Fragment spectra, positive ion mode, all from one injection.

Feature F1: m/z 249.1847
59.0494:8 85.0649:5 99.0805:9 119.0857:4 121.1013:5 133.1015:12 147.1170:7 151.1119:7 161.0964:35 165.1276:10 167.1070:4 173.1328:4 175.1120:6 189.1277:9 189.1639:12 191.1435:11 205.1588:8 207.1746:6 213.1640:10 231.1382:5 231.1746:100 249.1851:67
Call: C16H25O2+; most likely C16H24O2 as [M+H]+. No structure assigned. Retention time: 2.6 min.
Peaks:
- 59.0494 C3H7O+
- 85.0649 C5H9O+
- 99.0805 C6H11O+
- 119.0857 C9H11+
- 121.1013 C9H13+
- 133.1015 C10H13+
- 147.1170 C11H15+
- 151.1119 C10H15O+ (loss of C6H10O)
- 161.0964 C11H13O+ (loss of C5H12O)
- 165.1276 C11H17O+ (loss of C5H8O)
- 167.1070 C10H15O2+ (loss of C6H10)
- 173.1328 C13H17+ (loss of C3H8O2)
- 175.1120 C12H15O+ (loss of C4H10O)
- 189.1277 C13H17O+ (loss of C3H8O)
- 189.1639 C14H21+ (loss of C2H4O2)
- 191.1435 C13H19O+ (loss of C3H6O)
- 205.1588 C14H21O+ (loss of C2H4O)
- 207.1746 C14H23O+ (loss of C2H2O)
- 213.1640 C16H21+ (loss of 2 H2O)
- 231.1746 C16H23O+ (loss of H2O)
- 249.1851 precursor

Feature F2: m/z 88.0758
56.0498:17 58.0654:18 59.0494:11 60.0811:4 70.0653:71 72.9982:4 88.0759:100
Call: Composition C4H10NO+; not identified further. Retention time: 2.6 min.
Peaks:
- 56.0498 C3H6N+ (loss of CH4O)
- 58.0654 C3H8N+ (loss of CH2O)
- 59.0494 C3H7O+ (loss of CH3N)
- 60.0811 C3H10N+ (loss of CO)
- 70.0653 C4H8N+ (loss of H2O)
- 88.0759 precursor

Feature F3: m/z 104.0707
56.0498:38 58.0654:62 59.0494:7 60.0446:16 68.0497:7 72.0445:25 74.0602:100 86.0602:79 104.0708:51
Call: C4H10NO2+; most likely C4H9NO2 as [M+H]+. No structure assigned. Retention time: 2.6 min.
Structure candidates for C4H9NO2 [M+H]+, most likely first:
- 0.07 [3-(hydroxymethyl)aziridin-2-yl]methanol, OCC1NC1CO
- 0.05 2-(2-hydroxyethylamino)acetaldehyde, O=CCNCCO
- 0.88 something else
Peaks:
- 56.0498 C3H6N+ (loss of CH4O2)
- 58.0654 C3H8N+ (loss of CH2O2)
- 59.0494 C3H7O+ (loss of CH3NO)
- 60.0446 C2H6NO+ (loss of C2H4O)
- 68.0497 C4H6N+ (loss of 2 H2O)
- 72.0445 C3H6NO+ (loss of CH4O)
- 74.0602 C3H8NO+ (loss of CH2O)
- 86.0602 C4H8NO+ (loss of H2O)
- 104.0708 precursor

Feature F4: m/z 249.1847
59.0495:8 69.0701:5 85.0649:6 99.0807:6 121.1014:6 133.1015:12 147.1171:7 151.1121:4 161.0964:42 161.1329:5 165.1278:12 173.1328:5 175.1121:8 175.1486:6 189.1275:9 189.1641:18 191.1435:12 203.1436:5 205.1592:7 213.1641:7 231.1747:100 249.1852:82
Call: C16H25O2+; most likely C16H24O2 as [M+H]+. No structure assigned. Retention time: 2.7 min.
Peaks:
- 59.0495 C3H7O+
- 69.0701 C5H9+
- 85.0649 C5H9O+
- 99.0807 C6H11O+
- 121.1014 C9H13+
- 133.1015 C10H13+
- 147.1171 C11H15+
- 151.1121 C10H15O+ (loss of C6H10O)
- 161.0964 C11H13O+ (loss of C5H12O)
- 161.1329 C12H17+ (loss of C4H8O2)
- 165.1278 C11H17O+ (loss of C5H8O)
- 173.1328 C13H17+ (loss of C3H8O2)
- 175.1121 C12H15O+ (loss of C4H10O)
- 175.1486 C13H19+ (loss of C3H6O2)
- 189.1275 C13H17O+ (loss of C3H8O)
- 189.1641 C14H21+ (loss of C2H4O2)
- 191.1435 C13H19O+ (loss of C3H6O)
- 203.1436 C14H19O+ (loss of C2H6O)
- 205.1592 C14H21O+ (loss of C2H4O)
- 213.1641 C16H21+ (loss of 2 H2O)
- 231.1747 C16H23O+ (loss of H2O)
- 249.1852 precursor

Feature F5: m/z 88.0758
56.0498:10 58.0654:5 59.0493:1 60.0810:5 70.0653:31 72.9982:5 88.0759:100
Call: C4H10NO+; most likely C4H9NO as [M+H]+. No structure assigned. Retention time: 2.8 min.
Structure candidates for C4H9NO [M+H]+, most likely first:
- 0.16 2-(1-Aziridinyl)ethanol, OCCN1CC1
- 0.03 butanal oxime, CCCC=NO
- 0.03 N-propylformamide, CCCNC=O
- 0.78 something else
Peaks:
- 56.0498 C3H6N+ (loss of CH4O)
- 58.0654 C3H8N+ (loss of CH2O)
- 59.0493 C3H7O+ (loss of CH3N)
- 60.0810 C3H10N+ (loss of CO)
- 70.0653 C4H8N+ (loss of H2O)
- 88.0759 precursor

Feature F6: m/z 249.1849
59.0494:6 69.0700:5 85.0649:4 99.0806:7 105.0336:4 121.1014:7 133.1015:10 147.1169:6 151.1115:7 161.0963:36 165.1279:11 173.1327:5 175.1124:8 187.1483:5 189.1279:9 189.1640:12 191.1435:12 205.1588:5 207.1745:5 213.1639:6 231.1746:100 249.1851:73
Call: C16H25O2+; most likely C16H24O2 as [M+H]+. No structure assigned. Retention time: 2.9 min.
Peaks:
- 59.0494 C3H7O+
- 69.0700 C5H9+
- 85.0649 C5H9O+
- 99.0806 C6H11O+
- 105.0336 C7H5O+
- 121.1014 C9H13+
- 133.1015 C10H13+
- 147.1169 C11H15+
- 151.1115 C10H15O+ (loss of C6H10O)
- 161.0963 C11H13O+ (loss of C5H12O)
- 165.1279 C11H17O+ (loss of C5H8O)
- 173.1327 C13H17+ (loss of C3H8O2)
- 175.1124 C12H15O+ (loss of C4H10O)
- 187.1483 C14H19+ (loss of C2H6O2)
- 189.1279 C13H17O+ (loss of C3H8O)
- 189.1640 C14H21+ (loss of C2H4O2)
- 191.1435 C13H19O+ (loss of C3H6O)
- 205.1588 C14H21O+ (loss of C2H4O)
- 207.1745 C14H23O+ (loss of C2H2O)
- 213.1639 C16H21+ (loss of 2 H2O)
- 231.1746 C16H23O+ (loss of H2O)
- 249.1851 precursor

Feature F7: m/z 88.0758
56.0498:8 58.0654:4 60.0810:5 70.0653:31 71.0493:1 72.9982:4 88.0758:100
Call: Composition C4H10NO+; not identified further. Retention time: 3.0 min.
Peaks:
- 56.0498 C3H6N+ (loss of CH4O)
- 58.0654 C3H8N+ (loss of CH2O)
- 60.0810 C3H10N+ (loss of CO)
- 70.0653 C4H8N+ (loss of H2O)
- 71.0493 C4H7O+ (loss of NH3)
- 88.0758 precursor

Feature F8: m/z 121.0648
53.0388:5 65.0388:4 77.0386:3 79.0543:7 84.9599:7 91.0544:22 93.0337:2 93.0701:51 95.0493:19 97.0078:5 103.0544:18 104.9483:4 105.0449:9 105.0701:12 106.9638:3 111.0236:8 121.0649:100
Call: Composition C8H9O+; not identified further. Retention time: 3.0 min.
Peaks:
- 53.0388 C4H5+ (loss of C4H4O)
- 65.0388 C5H5+ (loss of C3H4O)
- 77.0386 C6H5+ (loss of C2H4O)
- 79.0543 C6H7+ (loss of C2H2O)
- 91.0544 C7H7+ (loss of CH2O)
- 93.0337 C6H5O+ (loss of C2H4)
- 93.0701 C7H9+ (loss of CO)
- 95.0493 C6H7O+ (loss of C2H2)
- 103.0544 C8H7+ (loss of H2O)
- 121.0649 precursor

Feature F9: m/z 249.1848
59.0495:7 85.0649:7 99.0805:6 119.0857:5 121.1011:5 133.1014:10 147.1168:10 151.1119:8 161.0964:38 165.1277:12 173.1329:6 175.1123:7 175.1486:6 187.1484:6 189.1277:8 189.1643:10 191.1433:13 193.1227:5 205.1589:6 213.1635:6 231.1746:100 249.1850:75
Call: C16H25O2+; most likely C16H24O2 as [M+H]+. No structure assigned. Retention time: 3.1 min.
Peaks:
- 59.0495 C3H7O+
- 85.0649 C5H9O+
- 99.0805 C6H11O+
- 119.0857 C9H11+
- 121.1011 C9H13+
- 133.1014 C10H13+
- 147.1168 C11H15+
- 151.1119 C10H15O+ (loss of C6H10O)
- 161.0964 C11H13O+ (loss of C5H12O)
- 165.1277 C11H17O+ (loss of C5H8O)
- 173.1329 C13H17+ (loss of C3H8O2)
- 175.1123 C12H15O+ (loss of C4H10O)
- 175.1486 C13H19+ (loss of C3H6O2)
- 187.1484 C14H19+ (loss of C2H6O2)
- 189.1277 C13H17O+ (loss of C3H8O)
- 189.1643 C14H21+ (loss of C2H4O2)
- 191.1433 C13H19O+ (loss of C3H6O)
- 193.1227 C12H17O2+ (loss of C4H8)
- 205.1589 C14H21O+ (loss of C2H4O)
- 213.1635 C16H21+ (loss of 2 H2O)
- 231.1746 C16H23O+ (loss of H2O)
- 249.1850 precursor

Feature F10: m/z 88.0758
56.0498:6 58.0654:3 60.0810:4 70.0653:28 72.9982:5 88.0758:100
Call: Composition C4H10NO+; not identified further. Retention time: 3.2 min.
Peaks:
- 56.0498 C3H6N+ (loss of CH4O)
- 58.0654 C3H8N+ (loss of CH2O)
- 60.0810 C3H10N+ (loss of CO)
- 70.0653 C4H8N+ (loss of H2O)
- 88.0758 precursor

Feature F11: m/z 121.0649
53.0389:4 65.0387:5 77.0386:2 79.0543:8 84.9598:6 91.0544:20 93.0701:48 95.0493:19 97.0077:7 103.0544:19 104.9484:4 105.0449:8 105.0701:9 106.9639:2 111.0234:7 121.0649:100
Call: Composition C8H9O+; not identified further. Retention time: 3.2 min.
Peaks:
- 53.0389 C4H5+ (loss of C4H4O)
- 65.0387 C5H5+ (loss of C3H4O)
- 77.0386 C6H5+ (loss of C2H4O)
- 79.0543 C6H7+ (loss of C2H2O)
- 91.0544 C7H7+ (loss of CH2O)
- 93.0701 C7H9+ (loss of CO)
- 95.0493 C6H7O+ (loss of C2H2)
- 103.0544 C8H7+ (loss of H2O)
- 121.0649 precursor

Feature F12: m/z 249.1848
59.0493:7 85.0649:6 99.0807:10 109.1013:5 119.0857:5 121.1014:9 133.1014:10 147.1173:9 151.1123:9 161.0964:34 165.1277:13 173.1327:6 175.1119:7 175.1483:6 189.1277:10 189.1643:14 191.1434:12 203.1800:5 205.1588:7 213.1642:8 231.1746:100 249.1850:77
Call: C16H25O2+; most likely C16H24O2 as [M+H]+. No structure assigned. Retention time: 3.3 min.
Peaks:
- 59.0493 C3H7O+
- 85.0649 C5H9O+
- 99.0807 C6H11O+
- 109.1013 C8H13+
- 119.0857 C9H11+
- 121.1014 C9H13+
- 133.1014 C10H13+
- 147.1173 C11H15+
- 151.1123 C10H15O+ (loss of C6H10O)
- 161.0964 C11H13O+ (loss of C5H12O)
- 165.1277 C11H17O+ (loss of C5H8O)
- 173.1327 C13H17+ (loss of C3H8O2)
- 175.1119 C12H15O+ (loss of C4H10O)
- 175.1483 C13H19+ (loss of C3H6O2)
- 189.1277 C13H17O+ (loss of C3H8O)
- 189.1643 C14H21+ (loss of C2H4O2)
- 191.1434 C13H19O+ (loss of C3H6O)
- 203.1800 C15H23+ (loss of CH2O2)
- 205.1588 C14H21O+ (loss of C2H4O)
- 213.1642 C16H21+ (loss of 2 H2O)
- 231.1746 C16H23O+ (loss of H2O)
- 249.1850 precursor

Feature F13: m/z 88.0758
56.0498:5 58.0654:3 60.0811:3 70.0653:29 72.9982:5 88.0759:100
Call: Composition C4H10NO+; not identified further. Retention time: 3.3 min.
Peaks:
- 56.0498 C3H6N+ (loss of CH4O)
- 58.0654 C3H8N+ (loss of CH2O)
- 60.0811 C3H10N+ (loss of CO)
- 70.0653 C4H8N+ (loss of H2O)
- 88.0759 precursor

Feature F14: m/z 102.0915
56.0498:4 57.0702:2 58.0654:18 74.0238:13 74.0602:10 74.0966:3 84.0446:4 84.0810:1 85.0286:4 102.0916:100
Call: Composition C5H12NO+; not identified further. Retention time: 3.4 min.
Peaks:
- 56.0498 C3H6N+ (loss of C2H6O)
- 57.0702 C4H9+ (loss of CH3NO)
- 58.0654 C3H8N+ (loss of C2H4O)
- 74.0602 C3H8NO+ (loss of C2H4)
- 74.0966 C4H12N+ (loss of CO)
- 84.0810 C5H10N+ (loss of H2O)
- 102.0916 precursor

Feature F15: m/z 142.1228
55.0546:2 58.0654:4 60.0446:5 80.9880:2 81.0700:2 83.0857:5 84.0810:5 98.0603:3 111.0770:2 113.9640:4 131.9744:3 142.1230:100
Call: C8H16NO+; most likely C8H15NO as [M+H]+. No structure assigned. Retention time: 3.4 min.
Structure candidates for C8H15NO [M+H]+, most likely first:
- 0.20 N-Cyclohexylacetamide, CC(=O)NC1CCCCC1
- 0.03 1,3-dimethylazepan-2-one, CC1CCCCN(C)C1=O
- 0.77 something else
Peaks:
- 55.0546 C4H7+ (loss of C4H9NO)
- 58.0654 C3H8N+ (loss of C5H8O)
- 60.0446 C2H6NO+ (loss of C6H10)
- 81.0700 C6H9+ (loss of C2H7NO)
- 83.0857 C6H11+ (loss of C2H5NO)
- 84.0810 C5H10N+ (loss of C3H6O)
- 98.0603 C5H8NO+ (loss of C3H8)
- 142.1230 precursor

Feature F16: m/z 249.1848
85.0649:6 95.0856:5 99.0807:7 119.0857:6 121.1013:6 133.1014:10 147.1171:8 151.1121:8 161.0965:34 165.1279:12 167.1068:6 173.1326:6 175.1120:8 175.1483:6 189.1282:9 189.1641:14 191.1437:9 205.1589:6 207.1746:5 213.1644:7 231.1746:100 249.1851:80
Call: C16H25O2+; most likely C16H24O2 as [M+H]+. No structure assigned. Retention time: 3.5 min.
Peaks:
- 85.0649 C5H9O+
- 95.0856 C7H11+
- 99.0807 C6H11O+
- 119.0857 C9H11+
- 121.1013 C9H13+
- 133.1014 C10H13+
- 147.1171 C11H15+
- 151.1121 C10H15O+ (loss of C6H10O)
- 161.0965 C11H13O+ (loss of C5H12O)
- 165.1279 C11H17O+ (loss of C5H8O)
- 167.1068 C10H15O2+ (loss of C6H10)
- 173.1326 C13H17+ (loss of C3H8O2)
- 175.1120 C12H15O+ (loss of C4H10O)
- 175.1483 C13H19+ (loss of C3H6O2)
- 189.1282 C13H17O+ (loss of C3H8O)
- 189.1641 C14H21+ (loss of C2H4O2)
- 191.1437 C13H19O+ (loss of C3H6O)
- 205.1589 C14H21O+ (loss of C2H4O)
- 207.1746 C14H23O+ (loss of C2H2O)
- 213.1644 C16H21+ (loss of 2 H2O)
- 231.1746 C16H23O+ (loss of H2O)
- 249.1851 precursor

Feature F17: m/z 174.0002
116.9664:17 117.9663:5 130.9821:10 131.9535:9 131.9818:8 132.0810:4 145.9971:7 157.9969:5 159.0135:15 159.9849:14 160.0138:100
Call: No annotation. Retention time: 3.5 min.

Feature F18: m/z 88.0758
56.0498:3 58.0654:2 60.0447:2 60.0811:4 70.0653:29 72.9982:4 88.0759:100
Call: Composition C4H10NO+; not identified further. Retention time: 3.5 min.
Peaks:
- 56.0498 C3H6N+ (loss of CH4O)
- 58.0654 C3H8N+ (loss of CH2O)
- 60.0447 C2H6NO+ (loss of C2H4)
- 60.0811 C3H10N+ (loss of CO)
- 70.0653 C4H8N+ (loss of H2O)
- 88.0759 precursor

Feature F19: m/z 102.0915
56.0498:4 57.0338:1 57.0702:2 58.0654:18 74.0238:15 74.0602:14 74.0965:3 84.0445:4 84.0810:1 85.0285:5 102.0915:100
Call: Composition C5H12NO+; not identified further. Retention time: 3.6 min.
Peaks:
- 56.0498 C3H6N+ (loss of C2H6O)
- 57.0338 C3H5O+ (loss of C2H7N)
- 57.0702 C4H9+ (loss of CH3NO)
- 58.0654 C3H8N+ (loss of C2H4O)
- 74.0602 C3H8NO+ (loss of C2H4)
- 74.0965 C4H12N+ (loss of CO)
- 84.0810 C5H10N+ (loss of H2O)
- 102.0915 precursor

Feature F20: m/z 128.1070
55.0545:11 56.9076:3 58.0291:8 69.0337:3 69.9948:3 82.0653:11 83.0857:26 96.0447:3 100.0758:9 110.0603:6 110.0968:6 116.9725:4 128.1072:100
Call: Composition C7H14NO+; not identified further. Retention time: 3.6 min.
Peaks:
- 55.0545 C4H7+ (loss of C3H7NO)
- 58.0291 C2H4NO+ (loss of C5H10)
- 69.0337 C4H5O+ (loss of C3H9N)
- 82.0653 C5H8N+ (loss of C2H6O)
- 83.0857 C6H11+ (loss of CH3NO)
- 100.0758 C5H10NO+ (loss of C2H4)
- 110.0968 C7H12N+ (loss of H2O)
- 128.1072 precursor

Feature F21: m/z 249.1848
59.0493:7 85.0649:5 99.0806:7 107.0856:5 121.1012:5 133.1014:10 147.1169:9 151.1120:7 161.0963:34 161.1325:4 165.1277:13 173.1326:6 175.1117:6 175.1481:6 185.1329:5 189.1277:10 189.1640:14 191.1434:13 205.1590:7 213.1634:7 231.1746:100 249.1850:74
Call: C16H25O2+; most likely C16H24O2 as [M+H]+. No structure assigned. Retention time: 3.6 min.
Peaks:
- 59.0493 C3H7O+
- 85.0649 C5H9O+
- 99.0806 C6H11O+
- 107.0856 C8H11+
- 121.1012 C9H13+
- 133.1014 C10H13+
- 147.1169 C11H15+
- 151.1120 C10H15O+ (loss of C6H10O)
- 161.0963 C11H13O+ (loss of C5H12O)
- 161.1325 C12H17+ (loss of C4H8O2)
- 165.1277 C11H17O+ (loss of C5H8O)
- 173.1326 C13H17+ (loss of C3H8O2)
- 175.1117 C12H15O+ (loss of C4H10O)
- 175.1481 C13H19+ (loss of C3H6O2)
- 185.1329 C14H17+ (loss of C2H8O2)
- 189.1277 C13H17O+ (loss of C3H8O)
- 189.1640 C14H21+ (loss of C2H4O2)
- 191.1434 C13H19O+ (loss of C3H6O)
- 205.1590 C14H21O+ (loss of C2H4O)
- 213.1634 C16H21+ (loss of 2 H2O)
- 231.1746 C16H23O+ (loss of H2O)
- 249.1850 precursor

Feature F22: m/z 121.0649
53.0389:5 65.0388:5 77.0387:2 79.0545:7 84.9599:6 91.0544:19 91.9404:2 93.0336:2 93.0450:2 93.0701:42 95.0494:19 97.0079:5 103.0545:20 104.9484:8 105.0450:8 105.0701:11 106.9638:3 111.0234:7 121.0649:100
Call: Composition C8H9O+; not identified further. Retention time: 3.6 min.
Peaks:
- 53.0389 C4H5+ (loss of C4H4O)
- 65.0388 C5H5+ (loss of C3H4O)
- 77.0387 C6H5+ (loss of C2H4O)
- 79.0545 C6H7+ (loss of C2H2O)
- 91.0544 C7H7+ (loss of CH2O)
- 93.0336 C6H5O+ (loss of C2H4)
- 93.0701 C7H9+ (loss of CO)
- 95.0494 C6H7O+ (loss of C2H2)
- 103.0545 C8H7+ (loss of H2O)
- 121.0649 precursor

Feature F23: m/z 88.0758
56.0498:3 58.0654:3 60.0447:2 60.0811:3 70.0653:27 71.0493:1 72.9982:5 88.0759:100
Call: Composition C4H10NO+; not identified further. Retention time: 3.7 min.
Peaks:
- 56.0498 C3H6N+ (loss of CH4O)
- 58.0654 C3H8N+ (loss of CH2O)
- 60.0447 C2H6NO+ (loss of C2H4)
- 60.0811 C3H10N+ (loss of CO)
- 70.0653 C4H8N+ (loss of H2O)
- 71.0493 C4H7O+ (loss of NH3)
- 88.0759 precursor

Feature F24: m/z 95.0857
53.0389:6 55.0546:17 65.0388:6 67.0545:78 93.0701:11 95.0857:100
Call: Composition C7H11+; not identified further. Retention time: 3.7 min.
Structure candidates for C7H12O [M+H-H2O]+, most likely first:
- 0.11 2E,4Z-Heptadien-1-ol, CCC=CC=CCO
- 0.89 something else
Peaks:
- 53.0389 C4H5+ (loss of C3H6)
- 55.0546 C4H7+ (loss of C3H4)
- 65.0388 C5H5+ (loss of C2H6)
- 67.0545 C5H7+ (loss of C2H4)
- 95.0857 precursor

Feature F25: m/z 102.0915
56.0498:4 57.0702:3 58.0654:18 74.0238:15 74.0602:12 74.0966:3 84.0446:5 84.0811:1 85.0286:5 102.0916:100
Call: Composition C5H12NO+; not identified further. Retention time: 3.7 min.
Peaks:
- 56.0498 C3H6N+ (loss of C2H6O)
- 57.0702 C4H9+ (loss of CH3NO)
- 58.0654 C3H8N+ (loss of C2H4O)
- 74.0602 C3H8NO+ (loss of C2H4)
- 74.0966 C4H12N+ (loss of CO)
- 84.0811 C5H10N+ (loss of H2O)
- 102.0916 precursor

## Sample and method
Instrument: Q Exactive HF
Preparation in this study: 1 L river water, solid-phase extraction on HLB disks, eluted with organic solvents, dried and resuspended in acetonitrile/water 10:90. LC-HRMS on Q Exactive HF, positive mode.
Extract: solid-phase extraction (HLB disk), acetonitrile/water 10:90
Method: LC-HRMS Q Exactive HF, positive mode
Material: river surface water
Setting: river, Luxembourg monitoring
Data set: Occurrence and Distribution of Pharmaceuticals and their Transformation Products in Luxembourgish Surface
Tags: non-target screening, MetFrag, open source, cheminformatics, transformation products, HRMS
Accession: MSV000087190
